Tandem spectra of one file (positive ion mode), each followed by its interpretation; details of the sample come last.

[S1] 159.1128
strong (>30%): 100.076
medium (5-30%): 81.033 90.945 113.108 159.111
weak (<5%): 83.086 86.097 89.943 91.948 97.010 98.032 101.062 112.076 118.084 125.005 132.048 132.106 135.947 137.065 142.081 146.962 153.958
Ion C7H15N2O2+, likely [M+H]+ of C7H14N2O2; structure open. RT = 0.7 min.
Assigned peaks: 159.111: C7H15N2O2+ (precursor); 113.108: C6H13N2+ (loss of CH2O2); 100.076: C5H10NO+ (loss of C2H5NO); 81.033: C5H5O+ (loss of C2H10N2O)

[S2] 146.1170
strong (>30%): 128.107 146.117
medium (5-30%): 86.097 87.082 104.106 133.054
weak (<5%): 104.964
The ion is C7H16NO2+. RT = 0.8 min.
Assigned peaks: 146.117: C7H16NO2+ (precursor); 128.107: C7H14NO+ (loss of H2O); 104.106: C5H14NO+ (loss of C2H2O); 86.097: C5H12N+ (loss of C2H4O2)

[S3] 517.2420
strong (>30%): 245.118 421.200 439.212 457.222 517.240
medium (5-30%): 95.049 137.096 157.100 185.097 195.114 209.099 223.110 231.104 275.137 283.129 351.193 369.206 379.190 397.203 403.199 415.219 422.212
The ion is C28H37O9+. RT = 4.3 min.
Assigned peaks: 517.240: C28H37O9+ (precursor); 457.222: C26H33O7+ (loss of C2H4O2); 439.212: C26H31O6+ (loss of C2H6O3); 421.200: C26H29O5+ (loss of C2H8O4); 379.190: C24H27O4+; 369.206: C23H29O4+; 351.193: C23H27O3+; 245.118: C15H17O3+; 223.110: C16H15O+; 185.097: C13H13O+; 157.100: C12H13+; 137.096: C9H13O+; 95.049: C6H7O+

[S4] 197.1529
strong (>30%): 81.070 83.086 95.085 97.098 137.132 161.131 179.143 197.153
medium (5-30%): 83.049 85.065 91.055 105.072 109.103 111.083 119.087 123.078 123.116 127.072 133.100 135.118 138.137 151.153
The ion is C12H21O2+. RT = 5.2 min.
Assigned peaks: 197.153: C12H21O2+ (precursor); 179.143: C12H19O+ (loss of H2O); 161.131: C12H17+ (loss of 2 H2O); 137.132: C10H17+ (loss of C2H4O2); 133.100: C10H13+ (loss of C2H8O2); 123.116: C9H15+ (loss of C3H6O2); 95.085: C7H11+; 85.065: C5H9O+; 83.086: C6H11+; 83.049: C5H7O+; 81.070: C6H9+

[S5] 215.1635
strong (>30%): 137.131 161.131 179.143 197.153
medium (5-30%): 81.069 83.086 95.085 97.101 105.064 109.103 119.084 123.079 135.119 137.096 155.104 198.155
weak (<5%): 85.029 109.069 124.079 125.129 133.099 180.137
The ion is C12H23O3+. This ion alone may not settle the call. RT = 5.2 min.
Assigned peaks: 197.153: C12H21O2+ (loss of H2O); 179.143: C12H19O+ (loss of 2 H2O); 137.131: C10H17+ (loss of C2H6O3); 137.096: C9H13O+ (loss of C3H10O2); 97.101: C7H13+; 95.085: C7H11+; 85.029: C4H5O2+; 81.069: C6H9+

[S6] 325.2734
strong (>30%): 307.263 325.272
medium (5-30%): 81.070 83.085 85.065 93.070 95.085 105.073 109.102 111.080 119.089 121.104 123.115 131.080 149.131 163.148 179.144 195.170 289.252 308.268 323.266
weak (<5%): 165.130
The ion is C20H37O3+. RT = 5.3 min.
Assigned peaks: 307.263: C20H35O2+ (loss of H2O); 289.252: C20H33O+ (loss of 2 H2O); 163.148: C12H19+; 149.131: C11H17+; 111.080: C7H11O+; 109.102: C8H13+; 95.085: C7H11+; 93.070: C7H9+; 85.065: C5H9O+; 83.085: C6H11+; 81.070: C6H9+

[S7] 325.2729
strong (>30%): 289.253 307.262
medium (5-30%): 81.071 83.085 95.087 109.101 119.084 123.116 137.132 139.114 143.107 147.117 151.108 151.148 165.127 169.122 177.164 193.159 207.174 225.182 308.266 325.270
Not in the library, but it fragments like FA 18:2;O offset by +28.0313 = +C2H4. 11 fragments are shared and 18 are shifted. Ion C20H37O3+, neutral C20H36O3. The formula is firmer than the structure. RT = 6.1 min.
Assigned peaks: 325.270: C20H37O3+ (precursor); 307.262: C20H35O2+ (loss of H2O); 289.253: C20H33O+ (loss of 2 H2O); 207.174: C14H23O+; 193.159: C13H21O+; 177.164: C13H21+; 169.122: C10H17O2+; 165.127: C11H17O+; 151.148: C11H19+; 147.117: C11H15+; 137.132: C10H17+; 123.116: C9H15+; 109.101: C8H13+; 83.085: C6H11+; 81.071: C6H9+

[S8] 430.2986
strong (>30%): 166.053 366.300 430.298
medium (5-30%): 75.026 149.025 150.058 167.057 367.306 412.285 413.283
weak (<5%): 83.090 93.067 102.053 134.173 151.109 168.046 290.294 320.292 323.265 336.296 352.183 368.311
Ion C23H44NO4S+, likely [M+H]+ of C23H43NO4S; structure open. Likely class: Carboxylic acids and derivatives. RT = 6.4 min.
Assigned peaks: 430.298: C23H44NO4S+ (precursor); 412.285: C23H42NO3S+ (loss of H2O); 366.300: C22H40NO3+ (loss of CH4OS); 166.053: C5H12NO3S+; 150.058: C5H12NO2S+; 75.026: C3H7S+

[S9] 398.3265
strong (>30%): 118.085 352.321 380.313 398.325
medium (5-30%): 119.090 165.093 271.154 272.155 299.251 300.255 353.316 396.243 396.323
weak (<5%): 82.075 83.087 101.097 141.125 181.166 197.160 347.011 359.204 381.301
The ion is C23H44NO4+. RT = 6.5 min.
Assigned peaks: 398.325: C23H44NO4+ (precursor); 381.301: C23H41O4+ (loss of NH3); 380.313: C23H42NO3+ (loss of H2O); 352.321: C22H42NO2+ (loss of CH2O2); 118.085: C5H12NO2+

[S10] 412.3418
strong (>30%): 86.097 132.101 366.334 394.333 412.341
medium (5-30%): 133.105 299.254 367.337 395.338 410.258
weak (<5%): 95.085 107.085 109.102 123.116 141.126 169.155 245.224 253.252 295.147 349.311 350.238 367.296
The ion is C24H46NO4+. RT = 6.7 min.
Assigned peaks: 412.341: C24H46NO4+ (precursor); 366.334: C23H44NO2+ (loss of CH2O2); 132.101: C6H14NO2+; 123.116: C9H15+; 95.085: C7H11+; 86.097: C5H12N+

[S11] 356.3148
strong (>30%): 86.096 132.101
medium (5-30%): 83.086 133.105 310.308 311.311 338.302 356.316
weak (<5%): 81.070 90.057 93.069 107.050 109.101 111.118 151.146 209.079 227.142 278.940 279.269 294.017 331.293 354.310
Level 3: C21H41NO3 | [M+H]+ | CCCCCCCCCCCCCCC(=O)NC(CC(C)C)C(=O)O or isomer Chain isomers are possible. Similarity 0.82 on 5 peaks. RT = 7.1 min.
Assigned peaks: 356.316: C21H42NO3+ (precursor); 310.308: C20H40NO+ (loss of CH2O2); 132.101: C6H14NO2+; 109.101: C8H13+; 86.096: C5H12N+; 83.086: C6H11+; 81.070: C6H9+

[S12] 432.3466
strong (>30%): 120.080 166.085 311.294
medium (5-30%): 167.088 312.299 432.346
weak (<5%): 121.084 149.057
Level 3: C27H45NO3 | [M+H]+ | CCCCCCCCCCCCCCCCCC(=O)NC(Cc1ccccc1)C(=O)O or isomer Chain isomers are possible. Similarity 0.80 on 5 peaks. RT = 8.0 min.
Assigned peaks: 432.346: C27H46NO3+ (precursor); 166.085: C9H12NO2+; 120.080: C8H10N+

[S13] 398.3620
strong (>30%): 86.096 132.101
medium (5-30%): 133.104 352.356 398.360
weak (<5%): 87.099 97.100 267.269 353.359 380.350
Level 2: C24H47NO3 | [M+H]+ | C(CCCCCCCCCCCCCCCC)C(=O)NC(CC(C)C)C(=O)O Chain isomers are possible. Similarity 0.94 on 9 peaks. RT = 8.0 min.
Assigned peaks: 398.360: C24H48NO3+ (precursor); 132.101: C6H14NO2+; 86.096: C5H12N+

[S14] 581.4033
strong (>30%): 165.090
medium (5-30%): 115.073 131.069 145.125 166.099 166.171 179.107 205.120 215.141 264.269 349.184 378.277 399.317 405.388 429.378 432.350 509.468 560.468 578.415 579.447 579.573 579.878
Unknown. RT = 8.7 min

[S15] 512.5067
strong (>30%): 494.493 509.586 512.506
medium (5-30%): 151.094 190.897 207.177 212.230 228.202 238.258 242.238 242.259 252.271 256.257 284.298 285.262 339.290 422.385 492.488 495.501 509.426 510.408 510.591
Unassigned. RT = 9.4 min

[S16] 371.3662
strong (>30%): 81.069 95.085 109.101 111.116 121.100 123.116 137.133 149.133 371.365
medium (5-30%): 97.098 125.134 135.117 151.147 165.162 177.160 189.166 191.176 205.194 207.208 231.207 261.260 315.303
The ion is C27H47+. RT = 9.9 min.
Assigned peaks: 371.365: C27H47+ (precursor); 315.303: C23H39+ (loss of C4H8); 205.194: C15H25+; 151.147: C11H19+; 137.133: C10H17+; 135.117: C10H15+; 123.116: C9H15+; 121.100: C9H13+; 111.116: C8H15+; 109.101: C8H13+; 95.085: C7H11+; 81.069: C6H9+

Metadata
Species: Homo sapiens
Instrument: maXis
Study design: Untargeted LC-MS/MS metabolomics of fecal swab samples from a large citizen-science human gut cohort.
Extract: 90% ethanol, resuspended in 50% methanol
Clinical group: unhealthy (not otherwise specified)
Material: feces
Dataset: AmericanGut3K dataset
Accession: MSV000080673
